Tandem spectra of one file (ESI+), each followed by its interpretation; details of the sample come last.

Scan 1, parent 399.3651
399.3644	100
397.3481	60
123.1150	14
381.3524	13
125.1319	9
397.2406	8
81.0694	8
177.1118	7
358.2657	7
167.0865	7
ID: No annotation. Retention time: 8.6 min.

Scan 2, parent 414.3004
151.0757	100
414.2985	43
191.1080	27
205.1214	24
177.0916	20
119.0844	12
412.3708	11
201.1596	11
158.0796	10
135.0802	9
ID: The ion is C26H40NO3+. Possibly formed in the source. Retention time: 8.3 min.
Peak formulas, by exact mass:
- m/z 135.0802 C9H11O+
- m/z 151.0757 C9H11O2+
- m/z 177.0916 C11H13O2+
- m/z 414.2985 C26H40NO3+ (precursor)

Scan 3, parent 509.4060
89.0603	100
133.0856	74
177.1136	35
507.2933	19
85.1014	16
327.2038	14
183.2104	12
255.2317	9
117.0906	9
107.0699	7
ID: Likely formula C27H56O8 ([M+H]+, ion C27H57O8+). Retention time: 5.7 min.
Candidates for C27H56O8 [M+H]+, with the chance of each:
- 0.13 CCCCCCCCCCCCCOCCOCCOCCOCCOCCOCCOCCO
- 0.09 CC(C)CCCCCCCCCCOCCOCCOCCOCCOCCOCCOCCO
- 0.78 none of these
Peak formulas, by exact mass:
- m/z 85.1014 C6H13+
- m/z 107.0699 C4H11O3+
- m/z 117.0906 C6H13O2+
- m/z 183.2104 C13H27+
- m/z 255.2317 C16H31O2+

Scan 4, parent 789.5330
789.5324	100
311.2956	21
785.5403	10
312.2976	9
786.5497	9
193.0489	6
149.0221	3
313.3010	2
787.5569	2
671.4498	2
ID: Not annotated. Retention time: 7.3 min.

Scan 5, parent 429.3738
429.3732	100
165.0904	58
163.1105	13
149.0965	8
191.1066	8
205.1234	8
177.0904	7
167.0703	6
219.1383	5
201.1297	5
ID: The ion is C29H49O2+. Retention time: 8.4 min.
Candidates, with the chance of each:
- 0.12 Cc1c(C)c2c(c(C)c1O)C=CC(C)(CCCC(C)CCCC(C)CCCC(C)C)O2 as [M+H]+
- 0.09 Tocopherylquinone, CC1=C(C)C(=O)C(CCC(C)(O)CCCC(C)CCCC(C)CCCC(C)C)=C(C)C1=O as [M+H-H2O]+
- 0.04 Cc1c(C)c2c(c(C)c1O)CCC(C)(CCCC(C)CCCC(C)CCCC(C)(C)O)O2 as [M+H-H2O]+
- 0.03 13-hydroxy-alpha-tocopherol, Cc1c(C)c2c(c(C)c1O)CCC(C)(CCCC(C)CCCC(C)CCCC(C)CO)O2 as [M+H-H2O]+
- 0.72 none of these
Peak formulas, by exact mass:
- m/z 149.0965 C10H13O+
- m/z 165.0904 C10H13O2+
- m/z 177.0904 C11H13O2+
- m/z 191.1066 C12H15O2+
- m/z 205.1234 C13H17O2+
- m/z 219.1383 C14H19O2+
- m/z 429.3732 C29H49O2+ (precursor)

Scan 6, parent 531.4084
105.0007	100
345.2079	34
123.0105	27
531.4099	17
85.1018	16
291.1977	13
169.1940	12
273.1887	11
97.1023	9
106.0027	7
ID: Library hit: CCCCCCCCCCCCOC(=O)CCSCCC(=O)OCCCCCCC(O)CCCCC; C30H58O5S; [M+H]+. The spectrum does not place double bonds or branches. Retention time: 8.4 min.
Peak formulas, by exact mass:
- m/z 85.1018 C6H13+
- m/z 97.1023 C7H13+
- m/z 105.0007 C3H5O2S+
- m/z 123.0105 C3H7O3S+
- m/z 273.1887 C15H29O2S+
- m/z 531.4099 C30H59O5S+ (precursor)

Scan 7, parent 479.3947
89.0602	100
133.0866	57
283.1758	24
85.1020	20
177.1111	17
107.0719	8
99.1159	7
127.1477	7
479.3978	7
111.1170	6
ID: Likely formula C26H54O7 ([M+H]+, ion C26H55O7+). Retention time: 6.0 min.
Candidates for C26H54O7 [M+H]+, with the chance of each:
- 0.47 3,6,9,12,15,18-Hexaoxadotriacontan-1-ol, CCCCCCCCCCCCCCOCCOCCOCCOCCOCCOCCO
- 0.53 none of these
Peak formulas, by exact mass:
- m/z 85.1020 C6H13+
- m/z 111.1170 C8H15+
- m/z 127.1477 C9H19+
- m/z 283.1758 C12H27O7+
- m/z 479.3978 C26H55O7+ (precursor)

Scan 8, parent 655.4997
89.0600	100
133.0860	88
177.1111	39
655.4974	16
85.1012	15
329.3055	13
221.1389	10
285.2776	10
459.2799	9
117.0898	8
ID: Likely formula C34H70O11 ([M+H]+, ion C34H71O11+). Retention time: 5.9 min.
Candidates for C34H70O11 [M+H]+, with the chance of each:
- 0.47 CCCCCCCCCCCCCCOCCOCCOCCOCCOCCOCCOCCOCCOCCOCCO
- 0.53 none of these
Peak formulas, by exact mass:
- m/z 85.1012 C6H13+
- m/z 89.0600 C4H9O2+
- m/z 133.0860 C6H13O3+
- m/z 221.1389 C10H21O5+
- m/z 329.3055 C20H41O3+
- m/z 459.2799 C20H43O11+
- m/z 655.4974 C34H71O11+ (precursor)

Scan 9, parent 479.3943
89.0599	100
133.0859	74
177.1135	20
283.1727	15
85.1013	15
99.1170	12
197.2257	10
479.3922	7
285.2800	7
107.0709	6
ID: Likely formula C26H54O7 ([M+H]+, ion C26H55O7+). Class: Organooxygen compounds. Retention time: 6.1 min.
Candidates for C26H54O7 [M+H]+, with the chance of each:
- 0.47 3,6,9,12,15,18-Hexaoxadotriacontan-1-ol, CCCCCCCCCCCCCCOCCOCCOCCOCCOCCOCCO
- 0.53 none of these
Peak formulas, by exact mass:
- m/z 85.1013 C6H13+
- m/z 99.1170 C7H15+
- m/z 107.0709 C4H11O3+
- m/z 197.2257 C14H29+
- m/z 285.2800 C18H37O2+
- m/z 479.3922 C26H55O7+ (precursor)

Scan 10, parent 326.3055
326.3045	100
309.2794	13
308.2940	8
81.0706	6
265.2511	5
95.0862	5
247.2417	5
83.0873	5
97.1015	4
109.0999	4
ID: The ion is C20H40NO2+. Retention time: 5.8 min.
Peak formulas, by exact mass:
- m/z 81.0706 C6H9+
- m/z 95.0862 C7H11+
- m/z 97.1015 C7H13+
- m/z 247.2417 C18H31+ loss of C2H9NO2
- m/z 309.2794 C20H37O2+ loss of NH3
- m/z 326.3045 C20H40NO2+ (precursor)

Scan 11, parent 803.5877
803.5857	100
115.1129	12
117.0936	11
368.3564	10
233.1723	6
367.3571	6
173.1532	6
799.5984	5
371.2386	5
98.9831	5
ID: No confident match or formula. Retention time: 8.2 min.

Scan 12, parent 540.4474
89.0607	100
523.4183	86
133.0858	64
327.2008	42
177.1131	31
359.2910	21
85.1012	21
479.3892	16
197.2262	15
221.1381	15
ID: The ion is C28H62NO8+. This ion alone may not settle the call. Retention time: 6.0 min.
Peak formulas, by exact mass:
- m/z 85.1012 C6H13+
- m/z 197.2262 C14H29+
- m/z 327.2008 C14H31O8+

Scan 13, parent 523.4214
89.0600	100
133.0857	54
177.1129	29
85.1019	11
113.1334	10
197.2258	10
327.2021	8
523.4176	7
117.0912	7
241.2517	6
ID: Likely formula C28H58O8 ([M+H]+, ion C28H59O8+). Retention time: 6.0 min.
Candidates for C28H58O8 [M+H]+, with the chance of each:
- 0.45 CCCCCCCCCCCCCCOCCOCCOCCOCCOCCOCCOCCO
- 0.55 none of these
Peak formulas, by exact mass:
- m/z 85.1019 C6H13+
- m/z 113.1334 C8H17+
- m/z 117.0912 C6H13O2+
- m/z 197.2258 C14H29+
- m/z 327.2021 C14H31O8+
- m/z 523.4176 C28H59O8+ (precursor)

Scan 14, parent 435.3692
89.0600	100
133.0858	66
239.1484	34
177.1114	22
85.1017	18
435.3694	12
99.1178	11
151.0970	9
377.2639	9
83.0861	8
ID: Likely formula C24H50O6 ([M+H]+, ion C24H51O6+). Retention time: 6.1 min.
Candidates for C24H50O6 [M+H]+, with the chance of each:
- 0.47 CCCCCCCCCCCCCCOCCOCCOCCOCCOCCO
- 0.53 none of these
Peak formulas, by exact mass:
- m/z 83.0861 C6H11+
- m/z 85.1017 C6H13+
- m/z 99.1178 C7H15+
- m/z 151.0970 C6H15O4+
- m/z 239.1484 C10H23O6+
- m/z 435.3694 C24H51O6+ (precursor)

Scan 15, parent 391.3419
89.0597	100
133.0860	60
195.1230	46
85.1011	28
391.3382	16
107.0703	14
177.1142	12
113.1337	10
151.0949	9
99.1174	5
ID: Likely formula C22H46O5 ([M+H]+, ion C22H47O5+). Retention time: 6.2 min.
Candidates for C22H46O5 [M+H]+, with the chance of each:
- 0.48 2-[2-[2-(2-tetradecoxyethoxy)ethoxy]ethoxy]ethanol, CCCCCCCCCCCCCCOCCOCCOCCOCCO
- 0.52 none of these
Peak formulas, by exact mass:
- m/z 85.1011 C6H13+
- m/z 99.1174 C7H15+
- m/z 107.0703 C4H11O3+
- m/z 195.1230 C8H19O5+
- m/z 391.3382 C22H47O5+ (precursor)

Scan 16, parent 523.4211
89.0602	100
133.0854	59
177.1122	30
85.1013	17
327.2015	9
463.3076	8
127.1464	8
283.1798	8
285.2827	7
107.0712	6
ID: Likely formula C28H58O8 ([M+H]+, ion C28H59O8+). Class: Organooxygen compounds. Retention time: 6.0 min.
Candidates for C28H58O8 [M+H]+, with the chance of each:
- 0.45 CCCCCCCCCCCCCCOCCOCCOCCOCCOCCOCCOCCO
- 0.55 none of these
Peak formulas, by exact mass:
- m/z 85.1013 C6H13+
- m/z 107.0712 C4H11O3+
- m/z 327.2015 C14H31O8+

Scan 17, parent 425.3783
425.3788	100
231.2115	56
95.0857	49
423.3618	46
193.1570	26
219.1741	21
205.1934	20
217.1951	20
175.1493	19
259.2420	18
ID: The ion is C30H49O+. Class: Prenol lipids. Retention time: 8.2 min.
Peak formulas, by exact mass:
- m/z 95.0857 C7H11+
- m/z 175.1493 C13H19+
- m/z 217.1951 C16H25+
- m/z 219.1741 C15H23O+
- m/z 231.2115 C17H27+
- m/z 259.2420 C19H31+
- m/z 425.3788 C30H49O+ (precursor)

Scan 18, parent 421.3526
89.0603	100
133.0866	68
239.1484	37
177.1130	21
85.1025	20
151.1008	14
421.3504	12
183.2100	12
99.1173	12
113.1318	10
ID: Likely formula C23H48O6 ([M+H]+, ion C23H49O6+). Retention time: 5.7 min.
Candidates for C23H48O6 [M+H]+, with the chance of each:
- 0.46 2-[2-[2-[2-(2-tridecoxyethoxy)ethoxy]ethoxy]ethoxy]ethanol, CCCCCCCCCCCCCOCCOCCOCCOCCOCCO
- 0.04 CC(C)CC(C)CC(C)CC(C)COCCOCCOCCOCCOCCO
- 0.03 CC(C)CC(C)CCCC(C)CCOCCOCCOCCOCCOCCO
- 0.47 none of these
Peak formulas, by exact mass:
- m/z 99.1173 C7H15+
- m/z 113.1318 C8H17+
- m/z 183.2100 C13H27+
- m/z 239.1484 C10H23O6+
- m/z 421.3504 C23H49O6+ (precursor)

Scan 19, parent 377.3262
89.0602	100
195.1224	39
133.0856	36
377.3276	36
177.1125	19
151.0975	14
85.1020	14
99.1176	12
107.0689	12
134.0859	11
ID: Likely formula C21H44O5 ([M+H]+, ion C21H45O5+). Retention time: 5.8 min.
Candidates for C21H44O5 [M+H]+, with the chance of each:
- 0.43 2-[2-[2-(2-tridecoxyethoxy)ethoxy]ethoxy]ethanol, CCCCCCCCCCCCCOCCOCCOCCOCCO
- 0.05 2-[2-[2-[2-(11-methyldodecoxy)ethoxy]ethoxy]ethoxy]ethanol, CC(C)CCCCCCCCCCOCCOCCOCCOCCO
- 0.52 none of these
Peak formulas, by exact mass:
- m/z 85.1020 C6H13+
- m/z 99.1176 C7H15+
- m/z 151.0975 C6H15O4+
- m/z 195.1224 C8H19O5+
- m/z 377.3276 C21H45O5+ (precursor)

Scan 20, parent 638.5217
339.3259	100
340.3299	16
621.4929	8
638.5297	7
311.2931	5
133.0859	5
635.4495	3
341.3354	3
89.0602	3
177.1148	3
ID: Likely formula C34H68O9 ([M+NH4]+, ion C34H72NO9+). Retention time: 7.7 min.
Candidates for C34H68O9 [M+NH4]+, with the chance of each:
- 0.18 CCCCCCCCCCCCCCCCCCCC(=O)OCCOCCOCCOCCOCCOCCOCCO (in silico)
- 0.07 CCCCCCCCC=CCCCCCCCCOCCOCCOCCOCCOCCOCCOCCOCCO
- 0.75 none of these
Peak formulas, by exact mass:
- m/z 339.3259 C22H43O2+
- m/z 621.4929 C34H69O9+ loss of NH3

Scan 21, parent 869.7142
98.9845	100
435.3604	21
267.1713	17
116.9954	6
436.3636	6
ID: Unassigned. Retention time: 7.8 min.

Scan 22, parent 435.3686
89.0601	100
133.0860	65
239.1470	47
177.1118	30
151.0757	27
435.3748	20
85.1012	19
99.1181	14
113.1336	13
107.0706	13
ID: Likely formula C24H50O6 ([M+H]+, ion C24H51O6+). Retention time: 6.1 min.
Candidates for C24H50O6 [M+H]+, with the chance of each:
- 0.47 CCCCCCCCCCCCCCOCCOCCOCCOCCOCCO
- 0.53 none of these
Peak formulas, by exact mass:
- m/z 85.1012 C6H13+
- m/z 107.0706 C4H11O3+
- m/z 151.0757 C9H11O2+

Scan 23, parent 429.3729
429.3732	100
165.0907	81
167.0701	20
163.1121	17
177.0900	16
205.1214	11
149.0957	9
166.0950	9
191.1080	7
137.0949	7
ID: The ion is C29H49O2+. Retention time: 8.4 min.
Peak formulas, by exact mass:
- m/z 149.0957 C10H13O+
- m/z 163.1121 C11H15O+
- m/z 165.0907 C10H13O2+
- m/z 429.3732 C29H49O2+ (precursor)

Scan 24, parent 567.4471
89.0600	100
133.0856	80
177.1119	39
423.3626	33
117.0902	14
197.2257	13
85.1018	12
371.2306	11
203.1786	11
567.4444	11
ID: Likely formula C30H62O9 ([M+H]+, ion C30H63O9+). Retention time: 6.0 min.
Candidates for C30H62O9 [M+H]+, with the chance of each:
- 0.44 CCCCCCCCCCCCCCOCCOCCOCCOCCOCCOCCOCCOCCO
- 0.56 none of these
Peak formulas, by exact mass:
- m/z 85.1018 C6H13+
- m/z 89.0600 C4H9O2+
- m/z 117.0902 C6H13O2+
- m/z 133.0856 C6H13O3+
- m/z 177.1119 C8H17O4+
- m/z 197.2257 C14H29+
- m/z 203.1786 C15H23+
- m/z 567.4444 C30H63O9+ (precursor)

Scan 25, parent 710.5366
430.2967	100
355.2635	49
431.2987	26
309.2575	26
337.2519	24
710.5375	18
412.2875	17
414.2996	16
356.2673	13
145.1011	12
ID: Likely formula C44H71NO6 ([M+H]+, ion C44H72NO6+). Class: Steroids and steroid derivatives. Retention time: 8.1 min.
Candidates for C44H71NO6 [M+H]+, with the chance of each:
- 0.16 CCCCCC=CCC=CCCCCCCCC(=O)OC1CCC2(C)C(CCC3C2CC(=O)C2(C)C(C(C)CCC(=O)NCC(=O)O)CCC32)C1 (in silico)
- 0.84 none of these
Peak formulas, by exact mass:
- m/z 145.1011 C11H13+
- m/z 309.2575 C23H33+
- m/z 337.2519 C24H33O+
- m/z 355.2635 C24H35O2+
- m/z 414.2996 C26H40NO3+
- m/z 430.2967 C26H40NO4+
- m/z 710.5375 C44H72NO6+ (precursor)

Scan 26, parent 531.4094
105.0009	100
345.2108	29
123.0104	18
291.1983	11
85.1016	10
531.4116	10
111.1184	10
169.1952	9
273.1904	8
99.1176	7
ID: [M+H]+ of C30H58O5S: CCCCCCCCCCCCOC(=O)CCSCCC(=O)OCCCCCCC(O)CCCCC, or an isomer much like it. Retention time: 8.4 min.
Candidates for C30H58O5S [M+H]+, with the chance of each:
- 0.21 Didodecyl 3,3'-sulphinylbispropionate, CCCCCCCCCCCCOC(=O)CC[S+]([O-])CCC(=O)OCCCCCCCCCCCC
- 0.12 CCCCCCCCCCCCOC(=O)CCSCCC(=O)OCCCCCCC(O)CCCCC
- 0.67 none of these
Peak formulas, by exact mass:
- m/z 85.1016 C6H13+
- m/z 99.1176 C7H15+
- m/z 105.0009 C3H5O2S+
- m/z 123.0104 C3H7O3S+
- m/z 169.1952 C12H25+
- m/z 291.1983 C15H31O3S+
- m/z 345.2108 C18H33O4S+
- m/z 531.4116 C30H59O5S+ (precursor)

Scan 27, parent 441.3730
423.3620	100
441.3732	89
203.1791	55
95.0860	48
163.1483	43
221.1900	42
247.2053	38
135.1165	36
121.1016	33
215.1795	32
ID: The ion is C30H49O2+. Retention time: 5.5 min.
Peak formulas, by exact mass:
- m/z 95.0860 C7H11+
- m/z 121.1016 C9H13+
- m/z 135.1165 C10H15+
- m/z 163.1483 C12H19+
- m/z 203.1791 C15H23+
- m/z 215.1795 C16H23+
- m/z 221.1900 C15H25O+
- m/z 247.2053 C17H27O+
- m/z 423.3620 C30H47O+ loss of H2O
- m/z 441.3732 C30H49O2+ (precursor)

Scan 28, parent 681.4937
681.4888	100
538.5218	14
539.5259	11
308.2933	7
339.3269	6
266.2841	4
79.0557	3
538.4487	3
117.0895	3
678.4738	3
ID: No confident match or formula. Retention time: 8.0 min.

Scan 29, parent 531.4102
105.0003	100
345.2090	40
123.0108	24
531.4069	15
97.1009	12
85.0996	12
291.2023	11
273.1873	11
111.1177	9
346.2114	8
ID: [M+H]+ of C30H58O5S: CCCCCCCCCCCCOC(=O)CCSCCC(=O)OCCCCCCC(O)CCCCC, or an isomer much like it. Retention time: 8.4 min.
Candidates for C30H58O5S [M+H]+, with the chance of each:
- 0.21 Didodecyl 3,3'-sulphinylbispropionate, CCCCCCCCCCCCOC(=O)CC[S+]([O-])CCC(=O)OCCCCCCCCCCCC
- 0.12 CCCCCCCCCCCCOC(=O)CCSCCC(=O)OCCCCCCC(O)CCCCC
- 0.67 none of these
Peak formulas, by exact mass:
- m/z 97.1009 C7H13+
- m/z 105.0003 C3H5O2S+
- m/z 111.1177 C8H15+
- m/z 123.0108 C3H7O3S+
- m/z 345.2090 C18H33O4S+
- m/z 531.4069 C30H59O5S+ (precursor)

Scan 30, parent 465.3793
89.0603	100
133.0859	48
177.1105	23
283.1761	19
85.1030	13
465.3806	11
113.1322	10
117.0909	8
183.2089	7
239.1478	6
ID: Likely formula C25H52O7 ([M+H]+, ion C25H53O7+). Retention time: 5.7 min.
Candidates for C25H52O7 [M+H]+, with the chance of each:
- 0.30 CCCCCCCCCCCCCOCCOCCOCCOCCOCCOCCO
- 0.05 CC(C)CCCCCCCCCCOCCOCCOCCOCCOCCOCCO
- 0.65 none of these
Peak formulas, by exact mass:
- m/z 113.1322 C8H17+
- m/z 117.0909 C6H13O2+
- m/z 283.1761 C12H27O7+
- m/z 465.3806 C25H53O7+ (precursor)

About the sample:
Organism or sample type: Homo sapiens
Instrument: maXis
Material: feces (swab extract)
Extract: 90% ethanol
Project: AMG 500 09202016
Keywords: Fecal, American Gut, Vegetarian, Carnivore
